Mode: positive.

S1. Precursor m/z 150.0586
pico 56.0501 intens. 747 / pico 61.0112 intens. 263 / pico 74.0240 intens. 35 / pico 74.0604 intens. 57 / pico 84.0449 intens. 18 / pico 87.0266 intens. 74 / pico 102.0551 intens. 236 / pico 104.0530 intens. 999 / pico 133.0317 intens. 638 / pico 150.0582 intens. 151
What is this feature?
[M+H]+, C5H11NO2S, CSCCC(N)C(=O)O, Methionine [level 2]. tR 1.3 min.
Peak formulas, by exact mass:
150.0582 C5H12NO2S+ (precursor)
133.0317 C5H9O2S+
104.0530 C4H10NS+
102.0551 C4H8NO2+
87.0266 C4H7S+
84.0449 C4H6NO+
74.0604 C3H8NO+
74.0240 C2H4NO2+
61.0112 C2H5S+
56.0501 C3H6N+

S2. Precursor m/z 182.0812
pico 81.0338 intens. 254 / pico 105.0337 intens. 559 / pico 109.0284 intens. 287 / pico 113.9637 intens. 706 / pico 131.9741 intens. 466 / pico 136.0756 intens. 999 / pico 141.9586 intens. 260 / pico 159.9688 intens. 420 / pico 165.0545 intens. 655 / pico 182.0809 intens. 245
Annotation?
Ion C9H12NO3+, likely [M+H]+ of C9H11NO3; structure open. tR 1.6 min.
Candidates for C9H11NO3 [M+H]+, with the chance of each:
Tyrosine, NC(Cc1ccc(O)cc1)C(=O)O (0.36)
o-Tyrosine, NC(Cc1ccccc1O)C(=O)O (0.04)
not listed (0.60)
Peak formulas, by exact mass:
182.0809 C9H12NO3+ (precursor)
165.0545 C9H9O3+
136.0756 C8H10NO+
109.0284 C6H5O2+
105.0337 C7H5O+
81.0338 C5H5O+

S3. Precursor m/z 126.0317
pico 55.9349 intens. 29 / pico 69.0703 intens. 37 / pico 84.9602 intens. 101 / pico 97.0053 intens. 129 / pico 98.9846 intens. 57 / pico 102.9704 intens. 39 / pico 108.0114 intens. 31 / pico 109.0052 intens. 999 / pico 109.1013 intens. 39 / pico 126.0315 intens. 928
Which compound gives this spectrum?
Putatively (2-aminoethyl)phosphonate (C2H8NO3P, [M+H]+): OP(=O)(O)CCN. (Organic acids and derivatives > Organic phosphonic acids and derivatives). tR 1.3 min.
Peak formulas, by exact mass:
126.0315 C2H9NO3P+ (precursor)
109.0052 C2H6O3P+
97.0053 CH6O3P+

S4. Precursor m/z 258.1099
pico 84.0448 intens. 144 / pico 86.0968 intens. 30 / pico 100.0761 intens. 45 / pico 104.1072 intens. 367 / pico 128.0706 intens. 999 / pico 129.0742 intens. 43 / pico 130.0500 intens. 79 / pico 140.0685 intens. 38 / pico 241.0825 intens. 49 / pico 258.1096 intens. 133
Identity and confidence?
Ion formula C8H21NO6P+; adduct and structure open. tR 1.4 min.
Peak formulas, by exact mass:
258.1096 C8H21NO6P+ (precursor)
130.0500 C5H8NO3+
128.0706 C6H10NO2+
104.1072 C5H14NO+
100.0761 C5H10NO+
84.0448 C4H6NO+

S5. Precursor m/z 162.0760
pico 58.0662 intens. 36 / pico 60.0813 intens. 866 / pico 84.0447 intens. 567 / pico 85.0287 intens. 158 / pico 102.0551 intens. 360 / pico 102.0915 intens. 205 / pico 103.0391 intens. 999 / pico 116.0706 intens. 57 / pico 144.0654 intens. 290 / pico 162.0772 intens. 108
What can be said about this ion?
Ion formula C6H12NO4+; adduct and structure open. tR 1.1 min.
Candidates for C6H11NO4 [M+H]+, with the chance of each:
3-aminoadipic acid, NC(CCC(=O)O)CC(=O)O (0.05)
Aminoadipate, NC(CCCC(=O)O)C(=O)O (0.04)
6-amino-4-hydroxy-6-oxohexanoic acid, NC(=O)CC(O)CCC(=O)O (0.04)
not listed (0.87)
Peak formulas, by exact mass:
162.0772 C6H12NO4+ (precursor)
144.0654 C6H10NO3+
116.0706 C5H10NO2+
103.0391 C4H7O3+
102.0551 C4H8NO2+
85.0287 C4H5O2+
84.0447 C4H6NO+
60.0813 C3H10N+

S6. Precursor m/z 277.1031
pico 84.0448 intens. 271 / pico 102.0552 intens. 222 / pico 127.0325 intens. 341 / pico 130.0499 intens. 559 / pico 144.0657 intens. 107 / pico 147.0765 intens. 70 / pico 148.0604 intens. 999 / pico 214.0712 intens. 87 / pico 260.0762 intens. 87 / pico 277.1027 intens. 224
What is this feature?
Ion formula C10H17N2O7+; adduct and structure open. Class: Carboxylic acids and derivatives. tR 1.5 min.
Peak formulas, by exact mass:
277.1027 C10H17N2O7+ (precursor)
260.0762 C10H14NO7+
214.0712 C9H12NO5+
148.0604 C5H10NO4+
147.0765 C5H11N2O3+
144.0657 C6H10NO3+
130.0499 C5H8NO3+
102.0552 C4H8NO2+
84.0448 C4H6NO+

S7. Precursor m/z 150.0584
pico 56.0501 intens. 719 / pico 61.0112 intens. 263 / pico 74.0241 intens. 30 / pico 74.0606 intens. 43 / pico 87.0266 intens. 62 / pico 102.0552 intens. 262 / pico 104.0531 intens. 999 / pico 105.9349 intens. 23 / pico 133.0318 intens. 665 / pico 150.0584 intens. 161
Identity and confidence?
Putatively Methionine (C5H11NO2S, [M+H]+): O=C(O)C(N)CCSC. Class: Organic acids and derivatives > Carboxylic acids and derivatives. tR 1.5 min.
Peak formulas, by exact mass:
150.0584 C5H12NO2S+ (precursor)
133.0318 C5H9O2S+
104.0531 C4H10NS+
102.0552 C4H8NO2+
87.0266 C4H7S+
74.0606 C3H8NO+
74.0241 C2H4NO2+
61.0112 C2H5S+
56.0501 C3H6N+

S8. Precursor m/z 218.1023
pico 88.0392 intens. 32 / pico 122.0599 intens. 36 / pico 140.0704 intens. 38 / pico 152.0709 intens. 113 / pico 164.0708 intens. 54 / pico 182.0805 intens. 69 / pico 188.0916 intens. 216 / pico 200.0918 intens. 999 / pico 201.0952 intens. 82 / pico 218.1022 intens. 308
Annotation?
Ion C9H16NO5+, likely [M+H]+ of C9H15NO5; structure open. tR 1.6 min.
Candidates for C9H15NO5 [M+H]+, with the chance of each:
COC1=C(NCO)CC(O)(CO)CC1=O (in silico) (0.20)
O=C1CCC2(CO)C(O)C(O)C(O)CN12 (0.05)
not listed (0.75)
Peak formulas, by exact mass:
218.1022 C9H16NO5+ (precursor)
200.0918 C9H14NO4+
188.0916 C8H14NO4+
182.0805 C9H12NO3+
164.0708 C9H10NO2+
152.0709 C8H10NO2+

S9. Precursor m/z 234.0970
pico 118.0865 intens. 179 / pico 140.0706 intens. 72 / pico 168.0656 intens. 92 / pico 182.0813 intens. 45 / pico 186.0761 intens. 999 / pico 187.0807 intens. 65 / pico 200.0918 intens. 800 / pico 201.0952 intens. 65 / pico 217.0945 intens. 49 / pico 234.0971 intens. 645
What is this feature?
Ion C9H16NO6+, likely [M+H]+ of C9H15NO6; structure open. tR 1.5 min.
Peak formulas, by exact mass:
234.0971 C9H16NO6+ (precursor)
186.0761 C8H12NO4+
168.0656 C8H10NO3+
140.0706 C7H10NO2+
118.0865 C5H12NO2+

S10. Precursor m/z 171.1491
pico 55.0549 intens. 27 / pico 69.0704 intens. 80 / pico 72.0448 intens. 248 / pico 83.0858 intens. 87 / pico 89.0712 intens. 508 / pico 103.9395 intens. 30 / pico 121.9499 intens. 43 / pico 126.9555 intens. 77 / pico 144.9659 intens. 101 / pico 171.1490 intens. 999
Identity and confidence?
Ion C9H19N2O+, likely [M+H]+ of C9H18N2O; structure open. tR 0.5 min.
Peak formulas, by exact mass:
171.1490 C9H19N2O+ (precursor)
89.0712 C3H9N2O+
83.0858 C6H11+
72.0448 C3H6NO+
69.0704 C5H9+
55.0549 C4H7+

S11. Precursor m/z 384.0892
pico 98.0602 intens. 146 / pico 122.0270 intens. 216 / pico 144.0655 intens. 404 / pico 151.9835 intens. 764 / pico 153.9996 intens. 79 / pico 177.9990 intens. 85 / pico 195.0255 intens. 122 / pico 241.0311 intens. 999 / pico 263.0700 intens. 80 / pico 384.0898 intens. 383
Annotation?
Ion C12H22N3O7S2+, likely [M+H]+ of C12H21N3O7S2; structure open. tR 1.5 min.
Candidates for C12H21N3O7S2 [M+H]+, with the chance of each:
CNC(CCC(=O)NC(CSSCC(N)C(=O)O)C(=O)O)C(=O)O (in silico) (0.16)
not listed (0.84)
Peak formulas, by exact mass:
384.0898 C12H22N3O7S2+ (precursor)
263.0700 C9H15N2O5S+
241.0311 C6H13N2O4S2+
153.9996 C3H8NO2S2+
144.0655 C6H10NO3+
122.0270 C3H8NO2S+
98.0602 C5H8NO+

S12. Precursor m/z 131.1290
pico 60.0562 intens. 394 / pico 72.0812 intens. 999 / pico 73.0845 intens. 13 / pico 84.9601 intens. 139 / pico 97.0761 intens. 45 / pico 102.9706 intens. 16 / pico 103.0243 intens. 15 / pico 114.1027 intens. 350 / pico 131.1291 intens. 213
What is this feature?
[M+H]+, C5H14N4, N=C(N)NCCCCN, Agmatine [level 2]. tR 0.9 min.
Peak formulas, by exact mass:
131.1291 C5H15N4+ (precursor)
114.1027 C5H12N3+
72.0812 C4H10N+

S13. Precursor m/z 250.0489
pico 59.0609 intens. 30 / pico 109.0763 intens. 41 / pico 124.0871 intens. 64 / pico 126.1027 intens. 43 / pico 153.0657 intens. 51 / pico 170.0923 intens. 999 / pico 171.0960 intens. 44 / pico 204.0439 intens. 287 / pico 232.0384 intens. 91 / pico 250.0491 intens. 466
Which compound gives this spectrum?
Ion C7H12N3O5S+, likely [M+H]+ of C7H11N3O5S; structure open. Class: Carboxylic acids and derivatives. tR 1.5 min.
Candidates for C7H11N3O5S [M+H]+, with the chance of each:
Cn1cnc(CC(NS(=O)(=O)O)C(=O)O)c1 (in silico) (0.16)
Cn1cncc1CC(NS(=O)(=O)O)C(=O)O (in silico) (0.05)
not listed (0.79)
Peak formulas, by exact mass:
250.0491 C7H12N3O5S+ (precursor)
232.0384 C7H10N3O4S+
204.0439 C6H10N3O3S+
170.0923 C7H12N3O2+
153.0657 C7H9N2O2+
126.1027 C6H12N3+
124.0871 C6H10N3+
109.0763 C6H9N2+

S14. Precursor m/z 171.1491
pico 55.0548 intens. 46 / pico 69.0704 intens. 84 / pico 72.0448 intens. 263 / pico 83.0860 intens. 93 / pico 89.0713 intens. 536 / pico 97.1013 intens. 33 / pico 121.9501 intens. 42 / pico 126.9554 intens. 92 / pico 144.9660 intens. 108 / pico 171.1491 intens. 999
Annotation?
Ion C9H19N2O+, likely [M+H]+ of C9H18N2O; structure open. tR 0.3 min.
Peak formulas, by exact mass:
171.1491 C9H19N2O+ (precursor)
97.1013 C7H13+
89.0713 C3H9N2O+
83.0860 C6H11+
72.0448 C3H6NO+
69.0704 C5H9+
55.0548 C4H7+

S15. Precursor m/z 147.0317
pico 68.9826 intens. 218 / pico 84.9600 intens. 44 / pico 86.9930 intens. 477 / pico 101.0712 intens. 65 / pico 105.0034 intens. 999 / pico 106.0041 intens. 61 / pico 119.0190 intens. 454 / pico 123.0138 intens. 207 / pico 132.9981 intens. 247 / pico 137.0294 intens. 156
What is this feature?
No confident match or formula. tR 0.8 min.

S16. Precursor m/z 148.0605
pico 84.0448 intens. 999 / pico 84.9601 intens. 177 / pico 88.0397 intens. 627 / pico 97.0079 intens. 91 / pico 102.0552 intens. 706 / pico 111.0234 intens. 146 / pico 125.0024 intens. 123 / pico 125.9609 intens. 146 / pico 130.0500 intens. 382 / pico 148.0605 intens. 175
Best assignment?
Ion formula C5H10NO4+; adduct and structure open. tR 1.4 min.
Peak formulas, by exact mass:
148.0605 C5H10NO4+ (precursor)
130.0500 C5H8NO3+
102.0552 C4H8NO2+
88.0397 C3H6NO2+
84.0448 C4H6NO+

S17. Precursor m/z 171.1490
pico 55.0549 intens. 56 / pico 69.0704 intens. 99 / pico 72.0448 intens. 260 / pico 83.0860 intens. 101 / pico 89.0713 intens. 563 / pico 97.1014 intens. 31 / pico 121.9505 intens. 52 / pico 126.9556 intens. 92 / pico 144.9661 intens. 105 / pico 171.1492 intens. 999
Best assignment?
Ion C9H19N2O+, likely [M+H]+ of C9H18N2O; structure open. tR 0.7 min.
Peak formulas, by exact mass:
171.1492 C9H19N2O+ (precursor)
97.1014 C7H13+
89.0713 C3H9N2O+
83.0860 C6H11+
72.0448 C3H6NO+
69.0704 C5H9+
55.0549 C4H7+

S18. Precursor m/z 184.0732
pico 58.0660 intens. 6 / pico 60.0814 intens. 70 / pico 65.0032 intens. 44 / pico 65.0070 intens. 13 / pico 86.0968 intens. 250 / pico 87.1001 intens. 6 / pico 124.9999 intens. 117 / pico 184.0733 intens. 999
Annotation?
Phosphocholine, C[N+](C)(C)CCOP(=O)([O-])O; C5H15NO4P, [M]+. No standard was run. tR 1.2 min.
Candidates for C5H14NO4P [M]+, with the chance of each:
Phosphocholine, C[N+](C)(C)CCOP(=O)([O-])O (0.94)
not listed (0.06)
Peak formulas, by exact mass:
184.0733 C5H15NO4P+ (precursor)
124.9999 C2H6O4P+
86.0968 C5H12N+
65.0032 C4HO+
60.0814 C3H10N+ protonated trimethylamine

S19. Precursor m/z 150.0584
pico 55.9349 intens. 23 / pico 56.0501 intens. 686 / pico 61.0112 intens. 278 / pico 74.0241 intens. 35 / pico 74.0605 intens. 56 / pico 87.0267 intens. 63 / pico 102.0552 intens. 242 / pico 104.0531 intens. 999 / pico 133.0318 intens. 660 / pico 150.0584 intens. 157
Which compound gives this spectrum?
Neutral formula C5H11NO2S ([M+H]+); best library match Methionine, SMILES CSCCC(N)C(=O)O. (Organic acids and derivatives / Carboxylic acids and derivatives). tR 1.4 min.
Peak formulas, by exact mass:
150.0584 C5H12NO2S+ (precursor)
133.0318 C5H9O2S+
104.0531 C4H10NS+
102.0552 C4H8NO2+
87.0267 C4H7S+
74.0605 C3H8NO+
74.0241 C2H4NO2+
61.0112 C2H5S+
56.0501 C3H6N+

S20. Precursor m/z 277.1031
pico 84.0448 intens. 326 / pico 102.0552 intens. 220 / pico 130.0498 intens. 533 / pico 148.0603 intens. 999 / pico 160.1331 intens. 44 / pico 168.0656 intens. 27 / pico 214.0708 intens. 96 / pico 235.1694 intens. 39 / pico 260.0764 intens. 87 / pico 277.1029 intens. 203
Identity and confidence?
[M+H]+ of .gamma.-Glutamyl-L-glutamic Acid (C10H16N2O7); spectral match. NC(CCC(=O)NC(CCC(=O)O)C(=O)O)C(=O)O. Class: Carboxylic acids and derivatives. tR 1.6 min.
Peak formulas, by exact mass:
277.1029 C10H17N2O7+ (precursor)
260.0764 C10H14NO7+
214.0708 C9H12NO5+
168.0656 C8H10NO3+
148.0603 C5H10NO4+
130.0498 C5H8NO3+
102.0552 C4H8NO2+
84.0448 C4H6NO+

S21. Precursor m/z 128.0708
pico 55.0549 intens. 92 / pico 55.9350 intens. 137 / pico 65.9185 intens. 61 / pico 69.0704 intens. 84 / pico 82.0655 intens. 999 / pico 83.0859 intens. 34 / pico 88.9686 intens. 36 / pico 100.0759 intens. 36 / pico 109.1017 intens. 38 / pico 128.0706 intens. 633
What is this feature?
Ion formula C6H10NO2+; adduct and structure open. Class: Carboxylic acids and derivatives. tR 1.6 min.
Candidates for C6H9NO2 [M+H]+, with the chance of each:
2,3,4,5-tetrahydropyridine-2-carboxylic acid, O=C(O)C1CCCC=N1 (0.14)
4-methyl-2,3-dihydro-1H-pyrrole-2-carboxylic acid, CC1=CNC(C(=O)O)C1 (0.13)
not listed (0.73)
Peak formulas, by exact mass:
128.0706 C6H10NO2+ (precursor)
82.0655 C5H8N+
69.0704 C5H9+
55.0549 C4H7+

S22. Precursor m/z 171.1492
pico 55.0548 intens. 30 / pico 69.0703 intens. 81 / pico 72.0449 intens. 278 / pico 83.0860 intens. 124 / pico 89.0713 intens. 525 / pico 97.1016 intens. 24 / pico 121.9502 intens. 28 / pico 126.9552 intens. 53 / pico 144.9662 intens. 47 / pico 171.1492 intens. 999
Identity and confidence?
Ion C9H19N2O+, likely [M+H]+ of C9H18N2O; structure open. tR 1.4 min.
Candidates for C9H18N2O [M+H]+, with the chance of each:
3-Cyclohexyl-1,1-dimethylurea, CN(C)C(=O)NC1CCCCC1 (0.49)
not listed (0.51)
Peak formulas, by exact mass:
171.1492 C9H19N2O+ (precursor)
97.1016 C7H13+
89.0713 C3H9N2O+
83.0860 C6H11+
72.0449 C3H6NO+
69.0703 C5H9+
55.0548 C4H7+

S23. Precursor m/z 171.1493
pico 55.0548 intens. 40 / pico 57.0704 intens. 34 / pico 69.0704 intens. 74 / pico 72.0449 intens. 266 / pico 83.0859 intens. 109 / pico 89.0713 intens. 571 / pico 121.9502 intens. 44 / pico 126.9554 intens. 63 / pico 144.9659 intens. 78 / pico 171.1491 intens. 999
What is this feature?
Ion C9H19N2O+, likely [M+H]+ of C9H18N2O; structure open. tR 1.6 min.
Candidates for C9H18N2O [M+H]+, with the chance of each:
3-Cyclohexyl-1,1-dimethylurea, CN(C)C(=O)NC1CCCCC1 (0.49)
not listed (0.51)
Peak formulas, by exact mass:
171.1491 C9H19N2O+ (precursor)
89.0713 C3H9N2O+
83.0859 C6H11+
72.0449 C3H6NO+
69.0704 C5H9+
57.0704 C4H9+
55.0548 C4H7+

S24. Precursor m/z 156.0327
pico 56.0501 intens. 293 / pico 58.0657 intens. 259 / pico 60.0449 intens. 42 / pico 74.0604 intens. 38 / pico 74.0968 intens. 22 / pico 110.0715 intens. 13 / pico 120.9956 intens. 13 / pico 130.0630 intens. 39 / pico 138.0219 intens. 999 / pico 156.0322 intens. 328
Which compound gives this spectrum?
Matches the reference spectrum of Cysteinolic acid. Formula C3H9NO4S, ion [M+H]+, structure NC(CO)CS(=O)(=O)O. tR 1.2 min.
Peak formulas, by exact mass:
156.0322 C3H10NO4S+ (precursor)
138.0219 C3H8NO3S+
120.9956 C3H5O3S+
74.0604 C3H8NO+
60.0449 C2H6NO+
58.0657 C3H8N+
56.0501 C3H6N+

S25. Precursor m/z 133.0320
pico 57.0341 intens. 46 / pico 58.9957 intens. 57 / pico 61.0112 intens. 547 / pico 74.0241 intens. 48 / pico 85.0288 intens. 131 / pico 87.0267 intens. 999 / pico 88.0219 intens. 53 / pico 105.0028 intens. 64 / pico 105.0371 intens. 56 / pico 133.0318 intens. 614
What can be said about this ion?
Ion C5H9O2S+, likely [M+H]+ of C5H8O2S; structure open. tR 1.3 min.
Candidates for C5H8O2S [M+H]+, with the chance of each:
3-methylsulfanyloxolan-2-one, CSC1CCOC1=O (0.42)
not listed (0.58)
Peak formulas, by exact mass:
133.0318 C5H9O2S+ (precursor)
105.0371 C4H9OS+
87.0267 C4H7S+
85.0288 C4H5O2+
61.0112 C2H5S+
58.9957 C2H3S+
57.0341 C3H5O+

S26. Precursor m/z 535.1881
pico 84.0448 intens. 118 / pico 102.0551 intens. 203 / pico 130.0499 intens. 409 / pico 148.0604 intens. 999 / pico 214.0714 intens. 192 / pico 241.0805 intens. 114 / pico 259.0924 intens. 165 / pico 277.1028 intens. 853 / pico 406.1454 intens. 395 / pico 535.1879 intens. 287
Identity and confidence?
Ion C20H31N4O13+, likely [M+H]+ of C20H30N4O13; structure open. Class: Carboxylic acids and derivatives. tR 1.6 min.
Candidates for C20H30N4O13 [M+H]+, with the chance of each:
NC(CCC(=O)NC(CCC(=O)NC(CCC(=O)NC(CCC(=O)O)C(=O)O)C(=O)O)C(=O)O)C(=O)O (in silico) (0.15)
NC(CCC(=O)NC(CCC(=O)NC(CCC(=O)O)C(=O)NC(CCC(=O)O)C(=O)O)C(=O)O)C(=O)O (0.14)
NC(CCC(=O)NC(CCC(=O)O)C(=O)NC(CCC(=O)NC(CCC(=O)O)C(=O)O)C(=O)O)C(=O)O (0.10)
not listed (0.61)
Peak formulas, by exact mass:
535.1879 C20H31N4O13+ (precursor)
406.1454 C15H24N3O10+
277.1028 C10H17N2O7+
259.0924 C10H15N2O6+
214.0714 C9H12NO5+
148.0604 C5H10NO4+
130.0499 C5H8NO3+
102.0551 C4H8NO2+
84.0448 C4H6NO+

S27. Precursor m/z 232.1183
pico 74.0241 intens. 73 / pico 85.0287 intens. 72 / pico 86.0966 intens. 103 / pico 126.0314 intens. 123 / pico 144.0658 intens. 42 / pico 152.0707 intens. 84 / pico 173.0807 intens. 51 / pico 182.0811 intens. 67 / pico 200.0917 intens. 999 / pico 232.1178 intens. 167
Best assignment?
Ion formula C10H18NO5+; adduct and structure open. tR 1.6 min.
Peak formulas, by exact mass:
232.1178 C10H18NO5+ (precursor)
200.0917 C9H14NO4+
182.0811 C9H12NO3+
173.0807 C8H13O4+
152.0707 C8H10NO2+
144.0658 C6H10NO3+
126.0314 C6H6O3+•
86.0966 C5H12N+
85.0287 C4H5O2+
74.0241 C2H4NO2+

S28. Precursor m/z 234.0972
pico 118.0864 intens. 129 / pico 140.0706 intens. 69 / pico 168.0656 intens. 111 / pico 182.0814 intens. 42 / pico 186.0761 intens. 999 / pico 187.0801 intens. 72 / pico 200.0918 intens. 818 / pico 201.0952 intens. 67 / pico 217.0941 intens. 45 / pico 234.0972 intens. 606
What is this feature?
Ion C9H16NO6+, likely [M+H]+ of C9H15NO6; structure open. tR 1.6 min.
Peak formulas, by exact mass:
234.0972 C9H16NO6+ (precursor)
186.0761 C8H12NO4+
168.0656 C8H10NO3+
140.0706 C7H10NO2+
118.0864 C5H12NO2+

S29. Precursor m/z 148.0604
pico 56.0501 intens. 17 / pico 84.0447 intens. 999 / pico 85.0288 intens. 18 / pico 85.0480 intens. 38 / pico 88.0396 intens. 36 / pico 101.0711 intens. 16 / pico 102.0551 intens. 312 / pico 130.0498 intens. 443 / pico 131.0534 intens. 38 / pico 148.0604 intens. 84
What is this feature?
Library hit: glutamic acid; C5H9NO4; [M+H]+; NC(CCC(=O)O)C(=O)O. (Organic acids and derivatives / Carboxylic acids and derivatives). tR 1.2 min.
Peak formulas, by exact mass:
148.0604 C5H10NO4+ (precursor)
130.0498 C5H8NO3+
102.0551 C4H8NO2+
85.0288 C4H5O2+
84.0447 C4H6NO+
56.0501 C3H6N+

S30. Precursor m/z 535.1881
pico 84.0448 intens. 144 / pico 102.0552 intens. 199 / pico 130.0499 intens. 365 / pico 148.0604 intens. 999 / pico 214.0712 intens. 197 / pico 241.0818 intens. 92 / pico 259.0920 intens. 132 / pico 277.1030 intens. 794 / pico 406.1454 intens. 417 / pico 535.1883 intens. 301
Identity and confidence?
Ion C20H31N4O13+, likely [M+H]+ of C20H30N4O13; structure open. tR 1.4 min.
Candidates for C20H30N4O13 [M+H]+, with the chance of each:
NC(CCC(=O)NC(CCC(=O)NC(CCC(=O)NC(CCC(=O)O)C(=O)O)C(=O)O)C(=O)O)C(=O)O (in silico) (0.15)
NC(CCC(=O)NC(CCC(=O)NC(CCC(=O)O)C(=O)NC(CCC(=O)O)C(=O)O)C(=O)O)C(=O)O (0.14)
NC(CCC(=O)NC(CCC(=O)O)C(=O)NC(CCC(=O)NC(CCC(=O)O)C(=O)O)C(=O)O)C(=O)O (0.10)
not listed (0.61)
Peak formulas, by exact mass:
535.1883 C20H31N4O13+ (precursor)
406.1454 C15H24N3O10+
277.1030 C10H17N2O7+
259.0920 C10H15N2O6+
241.0818 C10H13N2O5+
214.0712 C9H12NO5+
148.0604 C5H10NO4+
130.0499 C5H8NO3+
102.0552 C4H8NO2+
84.0448 C4H6NO+

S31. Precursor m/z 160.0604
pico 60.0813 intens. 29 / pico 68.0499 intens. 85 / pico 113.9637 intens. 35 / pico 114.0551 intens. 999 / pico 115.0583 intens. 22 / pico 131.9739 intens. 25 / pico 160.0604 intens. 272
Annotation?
Ion C6H10NO4+, likely [M+H]+ of C6H9NO4; structure open. Class: Carboxylic acids and derivatives. tR 1.6 min.
Candidates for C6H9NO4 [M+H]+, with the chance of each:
O=C(O)C1CCC(C(=O)O)N1 (0.35)
CC1(C(=O)O)CC(C(=O)O)N1 (in silico) (0.07)
not listed (0.58)
Peak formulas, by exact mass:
160.0604 C6H10NO4+ (precursor)
114.0551 C5H8NO2+
68.0499 C4H6N+

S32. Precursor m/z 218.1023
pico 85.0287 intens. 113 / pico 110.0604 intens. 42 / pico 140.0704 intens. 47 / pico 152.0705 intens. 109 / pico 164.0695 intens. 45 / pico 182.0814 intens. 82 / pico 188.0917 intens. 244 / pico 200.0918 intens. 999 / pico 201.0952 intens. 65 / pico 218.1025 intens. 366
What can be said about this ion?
Ion C9H16NO5+, likely [M+H]+ of C9H15NO5; structure open. tR 1.5 min.
Candidates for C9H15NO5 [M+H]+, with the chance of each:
COC1=C(NCO)CC(O)(CO)CC1=O (in silico) (0.20)
O=C1CCC2(CO)C(O)C(O)C(O)CN12 (0.05)
not listed (0.75)
Peak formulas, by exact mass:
218.1025 C9H16NO5+ (precursor)
200.0918 C9H14NO4+
188.0917 C8H14NO4+
182.0814 C9H12NO3+
152.0705 C8H10NO2+
140.0704 C7H10NO2+
110.0604 C6H8NO+
85.0287 C4H5O2+

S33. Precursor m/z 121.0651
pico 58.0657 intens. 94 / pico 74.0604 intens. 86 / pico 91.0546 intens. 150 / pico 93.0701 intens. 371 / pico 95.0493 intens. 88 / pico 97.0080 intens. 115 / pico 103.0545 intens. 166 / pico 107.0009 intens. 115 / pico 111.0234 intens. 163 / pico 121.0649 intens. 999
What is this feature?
Ion formula C8H9O+; adduct and structure open. tR 1.4 min.
Peak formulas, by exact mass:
121.0649 C8H9O+ (precursor)
103.0545 C8H7+
95.0493 C6H7O+
93.0701 C7H9+
91.0546 C7H7+

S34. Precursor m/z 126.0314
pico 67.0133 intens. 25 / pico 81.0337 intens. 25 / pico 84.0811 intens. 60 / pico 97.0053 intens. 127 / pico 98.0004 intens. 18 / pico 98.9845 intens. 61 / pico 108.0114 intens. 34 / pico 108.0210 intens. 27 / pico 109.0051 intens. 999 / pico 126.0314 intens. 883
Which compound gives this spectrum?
C2H8NO3P, seen as [M+H]+. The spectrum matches (2-aminoethyl)phosphonate, NCCP(=O)(O)O (MSI level 2). tR 1.2 min.
Peak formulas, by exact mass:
126.0314 C2H9NO3P+ (precursor)
109.0051 C2H6O3P+
97.0053 CH6O3P+

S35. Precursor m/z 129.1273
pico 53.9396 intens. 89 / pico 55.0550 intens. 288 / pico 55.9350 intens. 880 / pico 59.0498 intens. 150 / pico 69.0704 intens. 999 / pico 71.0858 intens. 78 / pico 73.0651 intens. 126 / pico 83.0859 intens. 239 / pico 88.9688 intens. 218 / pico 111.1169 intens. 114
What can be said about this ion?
Ion C8H17O+, likely [M+H]+ of C8H16O; structure open. tR 0.3 min.
Candidates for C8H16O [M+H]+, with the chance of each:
1-Octen-3-ol, C=CC(O)CCCCC (0.06)
2,5-dimethylhexanal, CC(C)CCC(C)C=O (0.04)
2-methylheptanal, CCCCCC(C)C=O (0.03)
not listed (0.87)
Peak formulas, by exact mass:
111.1169 C8H15+
83.0859 C6H11+
73.0651 C4H9O+
71.0858 C5H11+
69.0704 C5H9+
59.0498 C3H7O+
55.0550 C4H7+

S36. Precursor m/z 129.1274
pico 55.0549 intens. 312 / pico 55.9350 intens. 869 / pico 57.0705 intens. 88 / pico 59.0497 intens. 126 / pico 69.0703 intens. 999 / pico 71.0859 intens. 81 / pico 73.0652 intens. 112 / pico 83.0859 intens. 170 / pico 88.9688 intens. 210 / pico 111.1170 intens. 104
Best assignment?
Ion C8H17O+, likely [M+H]+ of C8H16O; structure open. tR 0.6 min.
Candidates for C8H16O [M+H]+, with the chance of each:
1-Octen-3-ol, C=CC(O)CCCCC (0.06)
2,5-dimethylhexanal, CC(C)CCC(C)C=O (0.04)
2-methylheptanal, CCCCCC(C)C=O (0.03)
not listed (0.87)
Peak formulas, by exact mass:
111.1170 C8H15+
83.0859 C6H11+
73.0652 C4H9O+
71.0859 C5H11+
69.0703 C5H9+
59.0497 C3H7O+
57.0705 C4H9+
55.0549 C4H7+

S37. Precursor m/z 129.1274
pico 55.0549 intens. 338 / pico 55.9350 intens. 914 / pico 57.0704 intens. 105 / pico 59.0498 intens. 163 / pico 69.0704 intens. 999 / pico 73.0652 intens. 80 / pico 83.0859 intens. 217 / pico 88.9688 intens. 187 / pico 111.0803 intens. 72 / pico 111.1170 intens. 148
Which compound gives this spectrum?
Ion C8H17O+, likely [M+H]+ of C8H16O; structure open. tR 0.4 min.
Candidates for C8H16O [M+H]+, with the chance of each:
1-Octen-3-ol, C=CC(O)CCCCC (0.06)
2,5-dimethylhexanal, CC(C)CCC(C)C=O (0.04)
2-methylheptanal, CCCCCC(C)C=O (0.03)
not listed (0.87)
Peak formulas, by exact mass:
111.1170 C8H15+
83.0859 C6H11+
73.0652 C4H9O+
69.0704 C5H9+
59.0498 C3H7O+
57.0704 C4H9+
55.0549 C4H7+

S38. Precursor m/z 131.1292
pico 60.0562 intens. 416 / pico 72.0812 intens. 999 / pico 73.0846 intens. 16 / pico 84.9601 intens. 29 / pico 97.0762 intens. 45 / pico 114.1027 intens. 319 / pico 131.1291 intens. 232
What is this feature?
Agmatine, C5H14N4, [M+H]+, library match (level 2). SMILES N=C(N)NCCCCN. Class: Organic nitrogen compounds > Organonitrogen compounds. tR 1.0 min.
Peak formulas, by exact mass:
131.1291 C5H15N4+ (precursor)
114.1027 C5H12N3+
72.0812 C4H10N+

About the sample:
Organism or sample type: Pavona decussata
MS platform: ThermoTM Q-ExactiveTM mass spectrometer
Study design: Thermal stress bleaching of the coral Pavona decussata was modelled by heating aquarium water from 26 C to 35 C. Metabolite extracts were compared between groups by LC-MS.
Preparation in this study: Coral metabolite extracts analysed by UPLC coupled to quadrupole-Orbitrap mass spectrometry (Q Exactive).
Material: coral
Data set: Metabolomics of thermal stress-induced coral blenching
